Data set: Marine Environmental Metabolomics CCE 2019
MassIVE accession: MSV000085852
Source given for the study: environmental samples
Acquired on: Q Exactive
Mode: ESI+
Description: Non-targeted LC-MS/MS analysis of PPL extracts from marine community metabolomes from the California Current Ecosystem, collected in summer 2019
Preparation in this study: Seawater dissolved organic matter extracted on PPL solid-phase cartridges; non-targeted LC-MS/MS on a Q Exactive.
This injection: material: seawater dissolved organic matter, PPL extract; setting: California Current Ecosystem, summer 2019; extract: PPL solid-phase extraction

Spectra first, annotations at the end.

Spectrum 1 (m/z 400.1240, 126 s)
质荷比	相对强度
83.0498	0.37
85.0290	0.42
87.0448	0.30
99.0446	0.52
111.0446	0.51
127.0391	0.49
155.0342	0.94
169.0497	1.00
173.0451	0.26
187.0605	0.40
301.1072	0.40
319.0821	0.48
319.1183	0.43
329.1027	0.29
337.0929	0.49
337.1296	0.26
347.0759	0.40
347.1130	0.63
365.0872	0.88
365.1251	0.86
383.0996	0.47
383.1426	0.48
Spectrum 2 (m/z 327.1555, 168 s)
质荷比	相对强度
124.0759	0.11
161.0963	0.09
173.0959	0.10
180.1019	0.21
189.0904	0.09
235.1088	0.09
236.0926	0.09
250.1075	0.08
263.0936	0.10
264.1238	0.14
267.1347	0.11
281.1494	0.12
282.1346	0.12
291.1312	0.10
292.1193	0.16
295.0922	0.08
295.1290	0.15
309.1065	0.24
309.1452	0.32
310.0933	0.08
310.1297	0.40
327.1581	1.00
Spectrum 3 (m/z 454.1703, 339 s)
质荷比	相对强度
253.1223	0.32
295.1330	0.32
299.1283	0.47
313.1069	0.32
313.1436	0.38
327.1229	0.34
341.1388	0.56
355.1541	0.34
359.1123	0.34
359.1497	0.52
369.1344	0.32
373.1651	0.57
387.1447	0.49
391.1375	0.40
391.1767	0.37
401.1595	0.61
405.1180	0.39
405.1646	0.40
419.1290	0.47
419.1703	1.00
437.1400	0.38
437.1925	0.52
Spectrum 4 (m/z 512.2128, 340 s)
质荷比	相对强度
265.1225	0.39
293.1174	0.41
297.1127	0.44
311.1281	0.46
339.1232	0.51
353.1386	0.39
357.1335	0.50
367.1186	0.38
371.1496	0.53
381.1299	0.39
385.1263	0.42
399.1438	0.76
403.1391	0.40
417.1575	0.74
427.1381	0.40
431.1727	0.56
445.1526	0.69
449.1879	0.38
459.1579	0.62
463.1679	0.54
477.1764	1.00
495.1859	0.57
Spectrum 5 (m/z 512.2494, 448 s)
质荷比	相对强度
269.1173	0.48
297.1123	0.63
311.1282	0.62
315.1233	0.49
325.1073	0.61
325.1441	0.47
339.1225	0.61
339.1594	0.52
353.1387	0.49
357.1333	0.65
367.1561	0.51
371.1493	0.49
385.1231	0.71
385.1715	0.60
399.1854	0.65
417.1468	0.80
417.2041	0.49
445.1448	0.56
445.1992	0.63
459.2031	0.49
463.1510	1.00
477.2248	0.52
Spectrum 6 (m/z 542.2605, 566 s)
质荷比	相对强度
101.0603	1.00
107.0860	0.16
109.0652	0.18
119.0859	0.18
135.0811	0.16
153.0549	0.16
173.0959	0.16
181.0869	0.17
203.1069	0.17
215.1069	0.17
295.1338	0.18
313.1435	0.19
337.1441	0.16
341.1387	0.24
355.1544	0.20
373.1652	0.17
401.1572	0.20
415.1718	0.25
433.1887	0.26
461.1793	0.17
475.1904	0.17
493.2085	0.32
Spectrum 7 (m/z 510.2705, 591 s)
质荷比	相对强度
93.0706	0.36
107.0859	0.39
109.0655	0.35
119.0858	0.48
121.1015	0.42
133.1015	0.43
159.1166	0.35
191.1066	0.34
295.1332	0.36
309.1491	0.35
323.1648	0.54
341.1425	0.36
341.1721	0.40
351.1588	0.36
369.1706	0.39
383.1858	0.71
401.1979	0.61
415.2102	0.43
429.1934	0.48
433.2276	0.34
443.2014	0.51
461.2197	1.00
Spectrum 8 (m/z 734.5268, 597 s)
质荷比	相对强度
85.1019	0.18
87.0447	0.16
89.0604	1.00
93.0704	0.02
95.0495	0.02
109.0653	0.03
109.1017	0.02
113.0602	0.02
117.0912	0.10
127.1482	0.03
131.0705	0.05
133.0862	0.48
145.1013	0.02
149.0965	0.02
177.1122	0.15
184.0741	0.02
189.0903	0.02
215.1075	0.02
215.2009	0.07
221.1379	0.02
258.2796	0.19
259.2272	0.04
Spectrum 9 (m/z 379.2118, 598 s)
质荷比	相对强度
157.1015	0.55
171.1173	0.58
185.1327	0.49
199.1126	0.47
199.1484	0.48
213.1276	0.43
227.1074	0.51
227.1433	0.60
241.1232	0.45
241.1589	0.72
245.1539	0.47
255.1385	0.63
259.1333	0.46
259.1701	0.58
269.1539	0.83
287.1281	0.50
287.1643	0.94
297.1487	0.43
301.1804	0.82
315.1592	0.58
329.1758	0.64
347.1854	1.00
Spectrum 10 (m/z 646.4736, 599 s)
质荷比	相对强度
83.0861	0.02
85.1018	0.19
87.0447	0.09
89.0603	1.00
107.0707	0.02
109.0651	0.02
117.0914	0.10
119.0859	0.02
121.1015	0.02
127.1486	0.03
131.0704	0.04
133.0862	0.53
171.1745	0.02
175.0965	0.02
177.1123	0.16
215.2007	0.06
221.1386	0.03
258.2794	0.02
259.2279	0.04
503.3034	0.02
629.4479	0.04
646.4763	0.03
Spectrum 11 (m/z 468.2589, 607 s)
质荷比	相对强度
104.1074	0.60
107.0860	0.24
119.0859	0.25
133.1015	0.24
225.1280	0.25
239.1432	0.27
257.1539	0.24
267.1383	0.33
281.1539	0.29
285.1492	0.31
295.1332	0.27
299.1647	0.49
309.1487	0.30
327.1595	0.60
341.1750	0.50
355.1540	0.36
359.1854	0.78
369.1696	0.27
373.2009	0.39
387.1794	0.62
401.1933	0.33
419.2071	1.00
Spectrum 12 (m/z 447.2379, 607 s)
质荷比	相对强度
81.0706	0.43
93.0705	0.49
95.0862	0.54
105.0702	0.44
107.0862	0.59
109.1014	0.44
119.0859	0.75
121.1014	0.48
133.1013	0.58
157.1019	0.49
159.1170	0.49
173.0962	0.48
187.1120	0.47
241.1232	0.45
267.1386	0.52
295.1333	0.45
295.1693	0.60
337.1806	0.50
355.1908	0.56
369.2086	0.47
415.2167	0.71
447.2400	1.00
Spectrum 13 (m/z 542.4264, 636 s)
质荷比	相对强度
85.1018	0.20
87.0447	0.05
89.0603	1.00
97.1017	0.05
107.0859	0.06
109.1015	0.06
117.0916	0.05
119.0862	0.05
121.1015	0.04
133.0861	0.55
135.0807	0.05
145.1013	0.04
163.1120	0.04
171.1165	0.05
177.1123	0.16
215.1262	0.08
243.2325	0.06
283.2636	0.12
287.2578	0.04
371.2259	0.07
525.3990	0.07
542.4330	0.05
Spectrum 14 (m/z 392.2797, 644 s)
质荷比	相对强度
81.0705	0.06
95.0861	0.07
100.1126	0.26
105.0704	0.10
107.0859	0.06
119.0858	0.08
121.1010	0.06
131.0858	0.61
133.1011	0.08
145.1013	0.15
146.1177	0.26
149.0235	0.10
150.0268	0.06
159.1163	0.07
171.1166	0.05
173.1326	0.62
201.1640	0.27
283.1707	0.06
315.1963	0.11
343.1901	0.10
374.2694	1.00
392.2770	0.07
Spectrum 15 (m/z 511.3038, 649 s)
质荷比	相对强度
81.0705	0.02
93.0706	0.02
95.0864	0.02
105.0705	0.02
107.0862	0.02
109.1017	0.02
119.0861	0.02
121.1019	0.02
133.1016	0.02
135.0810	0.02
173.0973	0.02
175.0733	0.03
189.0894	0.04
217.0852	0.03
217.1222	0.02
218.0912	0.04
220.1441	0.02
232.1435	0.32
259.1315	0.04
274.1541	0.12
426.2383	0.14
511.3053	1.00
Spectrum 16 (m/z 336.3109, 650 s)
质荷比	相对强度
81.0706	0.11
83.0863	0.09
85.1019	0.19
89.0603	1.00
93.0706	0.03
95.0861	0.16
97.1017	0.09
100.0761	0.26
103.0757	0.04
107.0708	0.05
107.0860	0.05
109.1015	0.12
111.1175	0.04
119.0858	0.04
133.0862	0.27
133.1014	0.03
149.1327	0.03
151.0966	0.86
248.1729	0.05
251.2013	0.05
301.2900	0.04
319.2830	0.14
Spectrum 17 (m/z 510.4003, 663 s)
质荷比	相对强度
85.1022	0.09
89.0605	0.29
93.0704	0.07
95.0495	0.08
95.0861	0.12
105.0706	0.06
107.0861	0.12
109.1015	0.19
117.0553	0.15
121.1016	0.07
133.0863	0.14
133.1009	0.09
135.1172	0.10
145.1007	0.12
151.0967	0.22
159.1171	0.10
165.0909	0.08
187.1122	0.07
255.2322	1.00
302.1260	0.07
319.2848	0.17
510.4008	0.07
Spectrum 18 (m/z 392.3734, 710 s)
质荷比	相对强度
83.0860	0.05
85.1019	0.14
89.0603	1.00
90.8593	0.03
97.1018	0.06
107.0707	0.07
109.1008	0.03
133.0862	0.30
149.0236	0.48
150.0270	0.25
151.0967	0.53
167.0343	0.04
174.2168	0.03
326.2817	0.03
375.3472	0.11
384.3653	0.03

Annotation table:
1 (400.1240): Tentative composition C17H22NO10+.
Assigned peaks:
- 83.0498: C5H7O+
- 85.0290: C4H5O2+
- 87.0448: C4H7O2+
- 99.0446: C5H7O2+
- 111.0446: C6H7O2+
- 127.0391: C6H7O3+
- 155.0342: C7H7O4+
- 169.0497: C8H9O4+
- 173.0451: C7H9O5+
- 187.0605: C8H11O5+
- 319.0821: C16H15O7+
- 337.0929: C16H17O8+
- 365.0872: C17H17O9+
- 383.0996: C17H19O10+
2 (327.1555): The ion is C15H23N2O6+.
Assigned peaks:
- 124.0759: C7H10NO+
- 161.0963: C11H13O+
- 173.0959: C12H13O+
- 180.1019: C10H14NO2+
- 235.1088: C12H15N2O3+
- 236.0926: C12H14NO4+
- 250.1075: C13H16NO4+
- 264.1238: C14H18NO4+
- 267.1347: C13H19N2O4+
- 282.1346: C14H20NO5+
- 292.1193: C15H18NO5+
- 295.1290: C14H19N2O5+
- 309.1452: C15H21N2O5+
- 310.1297: C15H20NO6+
- 327.1581: C15H23N2O6+ precursor
3 (454.1703): Unassigned.
4 (512.2128): The ion is C24H34NO11+. Estimated probability 1.00.
Assigned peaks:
- 265.1225: C18H17O2+
- 353.1386: C21H21O5+
- 367.1186: C21H19O6+
- 371.1496: C21H23O6+
- 403.1391: C21H23O8+
- 417.1575: C22H25O8+
- 431.1727: C23H27O8+
- 445.1526: C23H25O9+
- 477.1764: C24H29O10+
5 (512.2494): Unknown.
6 (542.2605): Ion C26H40NO11+, likely [M+NH4]+ of C26H36O11; structure open.
Assigned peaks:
- 101.0603: C5H9O2+
- 107.0860: C8H11+
- 109.0652: C7H9O+
- 119.0859: C9H11+
- 135.0811: C9H11O+
- 153.0549: C8H9O3+
- 173.0959: C12H13O+
- 181.0869: C10H13O3+
- 203.1069: C13H15O2+
- 215.1069: C14H15O2+
- 295.1338: C19H19O3+
- 433.1887: C23H29O8+
- 493.2085: C25H33O10+
7 (510.2705): The ion is C26H40NO9+.
Assigned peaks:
- 93.0706: C7H9+
- 107.0859: C8H11+
- 109.0655: C7H9O+
- 119.0858: C9H11+
- 121.1015: C9H13+
- 133.1015: C10H13+
- 159.1166: C12H15+
- 191.1066: C12H15O2+
- 383.1858: C23H27O5+
- 401.1979: C23H29O6+
- 429.1934: C24H29O7+
- 461.2197: C25H33O8+
8 (734.5268): Ion C35H76NO14+, likely [M+NH4]+ of C35H72O14; structure open.
Ranked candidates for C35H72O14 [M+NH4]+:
- CCCCCCCCCOCCOCCOCCOCCOCCOCCOCCOCCOCCOCCOCCOCCOCCO (0.48)
- not listed (0.52)
Assigned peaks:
- 85.1019: C6H13+
- 87.0447: C4H7O2+
- 89.0604: C4H9O2+
- 117.0912: C6H13O2+
- 131.0705: C6H11O3+
- 133.0862: C6H13O3+
- 177.1122: C8H17O4+
- 215.2009: C13H27O2+
- 258.2796: C16H36NO+
- 259.2272: C15H31O3+
9 (379.2118): The ion is C21H31O6+. Estimated probability 1.00.
Assigned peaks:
- 157.1015: C12H13+
- 171.1173: C13H15+
- 185.1327: C14H17+
- 199.1126: C14H15O+
- 199.1484: C15H19+
- 213.1276: C15H17O+
- 227.1433: C16H19O+
- 241.1589: C17H21O+
- 245.1539: C16H21O2+
- 259.1333: C16H19O3+
- 259.1701: C17H23O2+
- 269.1539: C18H21O2+
- 287.1643: C18H23O3+
- 297.1487: C19H21O3+
- 301.1804: C19H25O3+
- 315.1592: C19H23O4+
- 329.1758: C20H25O4+
- 347.1854: C20H27O5+
10 (646.4736): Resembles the [M+NH4]+ spectrum of Polidocanol (CCCCCCCCCCCCOCCOCCOCCOCCOCCOCCOCCOCCOCCO, m/z 600.4681); the precursor differs by +CH2O2. (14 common, 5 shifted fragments) Likely C31H64O12, observed as [M+NH4]+. The formula is firmer than the structure.
Assigned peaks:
- 83.0861: C6H11+
- 85.1018: C6H13+
- 87.0447: C4H7O2+
- 89.0603: C4H9O2+
- 107.0707: C4H11O3+
- 117.0914: C6H13O2+
- 127.1486: C9H19+
- 131.0704: C6H11O3+
- 133.0862: C6H13O3+
- 175.0965: C8H15O4+
- 177.1123: C8H17O4+
- 215.2007: C13H27O2+
- 221.1386: C10H21O5+
- 259.2279: C15H31O3+
- 629.4479: C31H65O12+
- 646.4763: C31H68NO12+ precursor
11 (468.2589): The ion is C24H38NO8+.
Assigned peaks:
- 107.0860: C8H11+
- 119.0859: C9H11+
- 133.1015: C10H13+
- 225.1280: C16H17O+
- 239.1432: C17H19O+
- 257.1539: C17H21O2+
- 341.1750: C21H25O4+
- 359.1854: C21H27O5+
- 419.2071: C23H31O7+
12 (447.2379): The ion is C25H35O7+. Estimated probability 0.97.
Assigned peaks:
- 81.0706: C6H9+
- 93.0705: C7H9+
- 95.0862: C7H11+
- 105.0702: C8H9+
- 107.0862: C8H11+
- 109.1014: C8H13+
- 119.0859: C9H11+
- 121.1014: C9H13+
- 133.1013: C10H13+
- 157.1019: C12H13+
- 159.1170: C12H15+
- 173.0962: C12H13O+
- 187.1120: C13H15O+
- 241.1232: C16H17O2+
- 267.1386: C18H19O2+
- 337.1806: C22H25O3+
- 355.1908: C22H27O4+
- 369.2086: C23H29O4+
- 447.2400: C25H35O7+ precursor
13 (542.4264): Ion C27H60NO9+, likely [M+NH4]+ of C27H56O9; structure open. Estimated probability 0.96.
Ranked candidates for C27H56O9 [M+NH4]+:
- CCCCCCCCCCCOCCOCCOCCOCCOCCOCCOCCOCCO (0.52)
- not listed (0.48)
Assigned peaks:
- 85.1018: C6H13+
- 87.0447: C4H7O2+
- 89.0603: C4H9O2+
- 97.1017: C7H13+
- 107.0859: C8H11+
- 109.1015: C8H13+
- 117.0916: C6H13O2+
- 119.0862: C9H11+
- 121.1015: C9H13+
- 133.0861: C6H13O3+
- 135.0807: C9H11O+
- 145.1013: C11H13+
- 163.1120: C11H15O+
- 177.1123: C8H17O4+
- 243.2325: C15H31O2+
- 283.2636: C18H35O2+
- 542.4330: C27H60NO9+ precursor
14 (392.2797): The ion is C23H38NO4+. Estimated probability 1.00.
Assigned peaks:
- 81.0705: C6H9+
- 95.0861: C7H11+
- 100.1126: C6H14N+
- 105.0704: C8H9+
- 107.0859: C8H11+
- 119.0858: C9H11+
- 121.1010: C9H13+
- 131.0858: C10H11+
- 133.1011: C10H13+
- 145.1013: C11H13+
- 146.1177: C7H16NO2+
- 149.0235: C8H5O3+
- 171.1166: C13H15+
- 173.1326: C13H17+
- 201.1640: C15H21+
- 315.1963: C20H27O3+
- 374.2694: C23H36NO3+
- 392.2770: C23H38NO4+ precursor
15 (511.3038): Ion C29H44NaO6+, likely [M+Na]+ of C29H44O6; structure open. This ion alone may not settle the call.
Assigned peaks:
- 81.0705: C6H9+
- 93.0706: C7H9+
- 95.0864: C7H11+
- 105.0705: C8H9+
- 107.0862: C8H11+
- 109.1017: C8H13+
- 119.0861: C9H11+
- 121.1019: C9H13+
- 133.1016: C10H13+
- 135.0810: C9H11O+
- 173.0973: C12H13O+
- 175.0733: C9H12NaO2+
- 189.0894: C10H14NaO2+
- 217.0852: C11H14NaO3+
- 259.1315: C14H20NaO3+
- 274.1541: C15H23NaO3+•
- 426.2383: C24H35NaO5+•
- 511.3053: C29H44NaO6+ precursor
16 (336.3109): The ion is C18H42NO4+. Likely class: Organooxygen compounds.
Assigned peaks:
- 81.0706: C6H9+
- 83.0863: C6H11+
- 85.1019: C6H13+
- 95.0861: C7H11+
- 97.1017: C7H13+
- 107.0708: C4H11O3+
- 107.0860: C8H11+
- 109.1015: C8H13+
- 119.0858: C9H11+
- 151.0966: C6H15O4+
17 (510.4003): Ion C26H56NO8+, likely [M+NH4]+ of C26H52O8; structure open. Estimated probability 0.93.
Assigned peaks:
- 85.1022: C6H13+
- 89.0605: C4H9O2+
- 93.0704: C7H9+
- 95.0495: C6H7O+
- 95.0861: C7H11+
- 105.0706: C8H9+
- 107.0861: C8H11+
- 109.1015: C8H13+
- 117.0553: C5H9O3+
- 121.1016: C9H13+
- 133.0863: C6H13O3+
- 133.1009: C10H13+
- 135.1172: C10H15+
- 151.0967: C6H15O4+
- 159.1171: C12H15+
- 165.0909: C10H13O2+
- 187.1122: C13H15O+
- 255.2322: C16H31O2+
- 319.2848: C18H39O4+
- 510.4008: C26H56NO8+ precursor
18 (392.3734): Ion C22H50NO4+, likely [M+NH4]+ of C22H46O4; structure open.
Ranked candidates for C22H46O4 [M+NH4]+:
- 2-[2-(2-hexadecoxyethoxy)ethoxy]ethanol, CCCCCCCCCCCCCCCCOCCOCCOCCO (0.52)
- 2-[2-[2-(2-hexyldecoxy)ethoxy]ethoxy]ethanol, CCCCCCCCC(CCCCCC)COCCOCCOCCO (0.04)
- CC(C)CCCCCCCCCCCCCOCCOCCOCCO (in silico) (0.03)
- not listed (0.41)
Assigned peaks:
- 83.0860: C6H11+
- 85.1019: C6H13+
- 97.1018: C7H13+
- 107.0707: C4H11O3+
- 151.0967: C6H15O4+
- 375.3472: C22H47O4+
